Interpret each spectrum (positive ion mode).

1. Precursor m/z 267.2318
strong (>30%): 55.055 [C4H7+] 57.070 [C4H9+] 67.055 [C5H7+] 69.070 [C5H9+] 71.013 [C3H3O2+] 71.086 [C5H11+] 81.070 [C6H9+] 83.086 [C6H11+] 85.029 [C4H5O2+] 85.101 [C6H13+] 95.086 [C7H11+] 97.101 [C7H13+] 99.044 [C5H7O2+] 109.101 [C8H13+] 111.117 [C8H15+] 113.060 [C6H9O2+] 121.101 [C9H13+] 226.253 267.232 [precursor]
medium (5-30%): 60.045 73.029 [C3H5O2+] 85.065 [C5H9O+] 93.070 [C7H9+] 98.984 107.086 [C8H11+] 111.081 [C7H11O+] 123.081 [C8H11O+] 123.117 [C9H15+] 125.133 [C9H17+] 135.117 [C10H15+] 137.096 [C9H13O+] 139.112 [C9H15O+] 165.127 [C11H17O+] 191.180 [C14H23+] 231.211 [C17H27+] 249.222 [C17H29O+]
ID: The ion is C17H31O2+. Retention 5.6 min.

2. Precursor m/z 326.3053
strong (>30%): 57.070 [C4H9+] 67.055 [C5H7+] 69.070 [C5H9+] 71.061 71.086 [C5H11+] 81.070 [C6H9+] 83.086 [C6H11+] 85.101 [C6H13+] 95.086 [C7H11+] 97.101 [C7H13+] 109.101 [C8H13+] 111.117 [C8H15+] 121.101 [C9H13+] 123.117 [C9H15+] 277.216 326.305 [precursor]
medium (5-30%): 55.055 [C4H7+] 79.054 [C6H7+] 85.065 [C5H9O+] 93.070 [C7H9+] 97.065 [C6H9O+] 99.081 [C6H11O+] 107.086 [C8H11+] 119.086 [C9H11+] 133.102 [C10H13+] 135.117 [C10H15+] 137.133 [C10H17+] 147.117 [C11H15+] 149.133 [C11H17+] 155.143 [C10H19O+] 158.154 [C9H20NO+] 161.132 [C12H17+] 286.311 291.268 [C20H35O+] 295.228 310.311
ID: The ion is C20H40NO2+. Retention 5.5 min.

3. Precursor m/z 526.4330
strong (>30%): 89.060 133.086
medium (5-30%): 57.070 [C4H9+] 71.086 [C5H11+] 85.101 [C6H13+] 177.113 327.202 [C14H31O8+]
weak (<5%): 90.063 134.090 328.205
ID: Ion C27H60NO8+, likely [M+NH4]+ of C27H56O8; structure open. Class: Organooxygen compounds. Retention 5.6 min.
Candidates for C27H56O8 [M+NH4]+, with the chance of each: CCCCCCCCCCCCCOCCOCCOCCOCCOCCOCCOCCO: 19%; CCCCCCCCCCCC(C)OCCOCCOCCOCCOCCOCCOCCO (in silico): 10%; other: 71%

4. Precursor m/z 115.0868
strong (>30%): 56.050 [C3H6N+] 59.061 [C2H7N2+] 73.076 [C3H9N2+]
medium (5-30%): 70.065 [C4H8N+] 74.060 [C3H8NO+] 115.087 [precursor]
weak (<5%): 57.034 [C3H5O+] 60.045 [C2H6NO+] 71.061 [C3H7N2+]
ID: Ion C5H11N2O+, likely [M+H]+ of C5H10N2O; structure open. Retention 7.7 min.
Candidates for C5H10N2O [M+H]+, with the chance of each: N-(1-aminopropylidene)acetamide, CCC(N)=NC(C)=O: 12%; N-ethanimidoyl-N-methylacetamide, CC(=N)N(C)C(C)=O: 5%; other: 83%

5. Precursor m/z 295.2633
strong (>30%): 99.044 [C5H7O2+] 113.060 [C6H9O2+] 127.076 [C7H11O2+]
medium (5-30%): 57.070 [C4H9+] 69.070 [C5H9+] 71.086 [C5H11+] 81.070 [C6H9+] 83.086 [C6H11+] 85.101 [C6H13+] 95.086 [C7H11+] 97.101 [C7H13+] 109.065 [C7H9O+] 109.101 [C8H13+] 111.117 [C8H15+] 169.122 [C10H17O2+] 277.253 [C19H33O+] 295.264 [precursor]
weak (<5%): 60.045 125.097 [C8H13O+]
ID: The ion is C19H35O2+. Retention 5.9 min.

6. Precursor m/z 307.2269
strong (>30%): 173.133 [C13H17+] 257.190 [C18H25O+] 275.201 [C18H27O2+]
medium (5-30%): 81.070 [C6H9+] 93.070 [C7H9+] 95.086 [C7H11+] 107.086 [C8H11+] 109.101 [C8H13+] 121.101 [C9H13+] 131.086 [C10H11+] 135.117 [C10H15+] 145.102 [C11H13+] 147.117 [C11H15+] 149.133 [C11H17+] 159.117 [C12H15+] 161.132 [C12H17+] 163.112 [C11H15O+] 177.128 [C12H17O+] 187.149 [C14H19+] 189.128 [C13H17O+] 191.144 [C13H19O+] 229.195 [C17H25+] 230.198 239.179 [C18H23+] 247.206 [C17H27O+] 258.193 276.204 277.217 [C18H29O2+] 307.227 [precursor]
weak (<5%): 67.055 [C5H7+] 83.086 [C6H11+] 119.086 [C9H11+] 133.102 [C10H13+] 171.117 174.136 201.128
ID: The ion is C19H31O3+. Retention 5.5 min.
Candidates for C19H30O3 [M+H]+, with the chance of each: CCC=CCC1=C(CCCCCCCC(=O)OC)CCC1=O (in silico): 8%; CCCCC=CC1=C(CCCCCCC(=O)OC)C(=O)CC1: 5%; CCCC=CC1=C(CCCCCCCC(=O)OC)C(=O)CC1: 5%; other: 82%

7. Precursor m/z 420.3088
strong (>30%): 122.058 [C5H9NNaO+] 420.309 [precursor]
medium (5-30%): 55.055 [C4H7+] 57.070 [C4H9+] 69.070 [C5H9+] 71.086 [C5H11+] 81.070 [C6H9+] 83.086 [C6H11+] 95.086 [C7H11+] 97.101 [C7H13+] 109.065 [C7H9O+] 109.101 [C8H13+] 123.061 123.117 [C9H15+] 146.982 171.138 [C10H19O2+] 178.085 [C8H13NNaO2+] 304.261 [C18H35NNaO+] 360.287 [C21H39NNaO2+]
weak (<5%): 67.055 [C5H7+] 85.101 [C6H13+] 99.044 [C5H7O2+] 121.101 [C9H13+]
ID: The ion is C23H43NNaO4+. This ion alone may not settle the call. Retention 5.8 min.

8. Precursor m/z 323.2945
strong (>30%): 113.060 [C6H9O2+]
medium (5-30%): 57.070 [C4H9+] 69.070 [C5H9+] 71.086 [C5H11+] 81.070 [C6H9+] 83.086 [C6H11+] 85.101 [C6H13+] 95.086 [C7H11+] 97.101 [C7H13+] 109.101 [C8H13+] 111.117 [C8H15+] 114.063 121.102 [C9H13+] 135.117 [C10H15+] 323.295 [precursor]
weak (<5%): 101.060 [C5H9O2+] 289.289 307.300
ID: The ion is C21H39O2+. Retention 6.0 min.

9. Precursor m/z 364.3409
strong (>30%): 89.060 151.097 [C6H15O4+]
medium (5-30%): 57.070 [C4H9+] 69.070 [C5H9+] 71.086 [C5H11+] 74.097 81.070 [C6H9+] 83.086 [C6H11+] 85.101 [C6H13+] 95.086 [C7H11+] 97.101 [C7H13+] 107.070 [C4H11O3+] 133.086 347.315 [C20H43O4+]
weak (<5%): 109.101 [C8H13+] 123.117 [C9H15+]
ID: The ion is C20H46NO4+. Retention 5.7 min.

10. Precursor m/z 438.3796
strong (>30%): 89.060 133.086 239.149 [C10H23O6+]
medium (5-30%): 57.070 [C4H9+] 71.086 [C5H11+] 85.101 [C6H13+] 95.086 [C7H11+] 177.113 240.152 421.353 [C23H49O6+]
weak (<5%): 81.070 [C6H9+] 83.086 [C6H11+] 109.065 [C7H9O+] 151.097 [C6H15O4+] 195.124 [C8H19O5+]
ID: Ion C23H52NO6+, likely [M+NH4]+ of C23H48O6; structure open. Class: Organooxygen compounds. Retention 5.6 min.
Candidates for C23H48O6 [M+NH4]+, with the chance of each: 2-[2-[2-[2-(2-tridecoxyethoxy)ethoxy]ethoxy]ethoxy]ethanol, CCCCCCCCCCCCCOCCOCCOCCOCCOCCO: 30%; other: 70%

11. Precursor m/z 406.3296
strong (>30%): 360.324 [C22H43NNaO+] 406.329 [precursor]
medium (5-30%): 57.070 [C4H9+] 69.070 [C5H9+] 81.070 [C6H9+] 83.086 [C6H11+] 85.101 [C6H13+] 95.086 [C7H11+] 99.044 [C5H7O2+] 109.101 [C8H13+] 113.060 [C6H9O2+] 121.102 [C9H13+] 123.117 [C9H15+] 125.060 [C7H9O2+] 165.091 [C10H13O2+] 283.263 [C18H35O2+] 295.263 [C19H35O2+] 361.273 361.328 389.342
weak (<5%): 55.055 [C4H7+] 71.086 [C5H11+] 81.019 89.060 93.070 [C7H9+] 95.049 [C6H7O+] 97.101 [C7H13+] 107.086 [C8H11+] 109.065 [C7H9O+] 133.101 [C10H13+] 135.117 [C10H15+] 169.123 [C10H17O2+] 193.086 250.179 [C13H25NNaO2+] 361.347 379.358
ID: Ion C23H45NNaO3+, likely [M+Na]+ of C23H45NO3; structure open. This ion alone may not settle the call. Retention 5.8 min.

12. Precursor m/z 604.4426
strong (>30%): 69.034 [C4H5O+] 97.101 [C7H13+] 111.044 [C6H7O2+] 125.097 [C8H13O+] 129.055 [C6H9O3+] 203.129 [C10H19O4+]
medium (5-30%): 55.055 [C4H7+] 57.034 [C3H5O+] 57.070 [C4H9+] 67.055 [C5H7+] 69.070 [C5H9+] 71.086 [C5H11+] 81.034 [C5H5O+] 81.070 [C6H9+] 83.049 [C5H7O+] 83.086 [C6H11+] 85.101 [C6H13+] 93.070 [C7H9+] 95.086 [C7H11+] 99.044 [C5H7O2+] 107.086 [C8H11+] 109.101 [C8H13+] 135.081 [C9H11O+] 153.091 [C9H13O2+] 189.113 [C9H17O4+] 239.237 [C16H31O+] 299.149 [C15H23O6+] 331.175 [C16H27O7+] 385.295 [C22H41O5+]
weak (<5%): 85.029 [C4H5O2+] 112.048 171.102 [C9H15O3+]
ID: Ion C32H62NO9+, likely [M+NH4]+ of C32H58O9; structure open. Retention 5.9 min.

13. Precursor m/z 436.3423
strong (>30%): 149.024 [C8H5O3+]
medium (5-30%): 57.070 [C4H9+] 69.070 [C5H9+] 71.086 [C5H11+] 81.070 [C6H9+] 83.086 [C6H11+] 95.086 [C7H11+] 97.101 [C7H13+] 109.101 [C8H13+] 150.027 167.034 [C8H7O4+]
weak (<5%): 81.019 [CH5O4+] 85.101 [C6H13+] 111.117 [C8H15+] 121.102 [C9H13+] 139.076 [C8H11O2+] 209.118 [C12H17O3+] 408.255 419.389
ID: Ion C26H46NO4+, likely [M+NH4]+ of C26H42O4; structure open. Class: Benzene and substituted derivatives. Retention 5.9 min.
Candidates for C26H42O4 [M+NH4]+, with the chance of each: Diisononyl phthalate, CC(C)CCCCCCOC(=O)c1ccccc1C(=O)OCCCCCCC(C)C: 46%; other: 54%

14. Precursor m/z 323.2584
strong (>30%): 291.232 [C19H31O2+]
medium (5-30%): 55.055 [C4H7+] 57.070 [C4H9+] 60.045 67.055 [C5H7+] 69.070 [C5H9+] 71.086 [C5H11+] 81.070 [C6H9+] 83.086 [C6H11+] 85.101 [C6H13+] 93.037 93.070 [C7H9+] 95.086 [C7H11+] 97.101 [C7H13+] 107.086 [C8H11+] 109.101 [C8H13+] 111.117 [C8H15+] 119.086 [C9H11+] 121.101 [C9H13+] 123.117 [C9H15+] 133.102 [C10H13+] 135.117 [C10H15+] 137.133 [C10H17+] 147.117 [C11H15+] 151.112 [C10H15O+] 193.123 [C12H17O2+] 245.226 [C18H29+] 263.237 [C18H31O+] 264.241 273.221 [C19H29O+] 282.316 291.198 292.235 323.258 [precursor]
weak (<5%): 139.112 [C9H15O+] 149.133 [C11H17+]
ID: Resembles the [M+H-H2O]+ spectrum of FA 18:1;O methyl ester (m/z 295.2632); the precursor differs by +CO. (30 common, 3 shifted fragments) That gives C20H35O3+. Treat the relationship as a lead only. Retention 5.5 min.

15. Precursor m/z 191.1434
strong (>30%): 93.070 [C7H9+] 131.086 [C10H11+] 173.133 [C13H17+] 191.143 [precursor]
medium (5-30%): 67.055 [C5H7+] 79.054 [C6H7+] 81.070 [C6H9+] 95.086 [C7H11+] 97.065 [C6H9O+] 105.070 [C8H9+] 107.086 [C8H11+] 119.086 [C9H11+] 145.101 [C11H13+] 147.117 [C11H15+] 149.083 149.096 [C10H13O+] 150.066 150.078 174.136
weak (<5%): 83.049 [C5H7O+] 91.054 [C7H7+] 109.065 [C7H9O+] 117.070 [C9H9+] 133.102 [C10H13+] 150.091 151.062 163.112 [C11H15O+] 164.082 174.067
ID: The ion is C13H19O+. Retention 5.8 min.

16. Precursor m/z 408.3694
strong (>30%): 89.060 133.086 195.123 [C8H19O5+]
medium (5-30%): 57.070 [C4H9+] 71.086 [C5H11+] 81.070 [C6H9+] 83.086 [C6H11+] 85.101 [C6H13+] 95.086 [C7H11+] 97.101 [C7H13+] 107.070 [C4H11O3+] 109.065 [C7H9O+] 109.101 [C8H13+] 151.097 [C6H15O4+] 156.138 [C9H18NO+] 177.113 196.127 391.338
weak (<5%): 69.070 [C5H9+] 98.060 123.117 [C9H15+] 349.274
ID: Ion C22H50NO5+, likely [M+NH4]+ of C22H46O5; structure open. Retention 5.7 min.
Candidates for C22H46O5 [M+NH4]+, with the chance of each: 2-[2-[2-(2-tetradecoxyethoxy)ethoxy]ethoxy]ethanol, CCCCCCCCCCCCCCOCCOCCOCCOCCO: 44%; other: 56%

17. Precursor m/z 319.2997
strong (>30%): 67.055 [C5H7+] 81.070 [C6H9+] 95.086 [C7H11+] 109.101 [C8H13+] 123.117 [C9H15+] 319.300 [precursor]
medium (5-30%): 55.055 [C4H7+] 69.070 [C5H9+] 79.054 [C6H7+] 82.073 83.086 [C6H11+] 93.070 [C7H9+] 96.089 97.101 [C7H13+] 107.086 [C8H11+] 121.101 [C9H13+] 135.117 [C10H15+] 137.133 [C10H17+] 256.097 301.289 [C22H37+]
weak (<5%): 71.086 [C5H11+] 133.102 [C10H13+] 151.149 [C11H19+]
ID: The ion is C22H39O+. Class: Fatty Acyls. Retention 5.9 min.

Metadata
Source: Mus musculus
Mass spectrometer: Q Exactive
Sample metadata: material: blood plasma; time: 10 weeks
Study: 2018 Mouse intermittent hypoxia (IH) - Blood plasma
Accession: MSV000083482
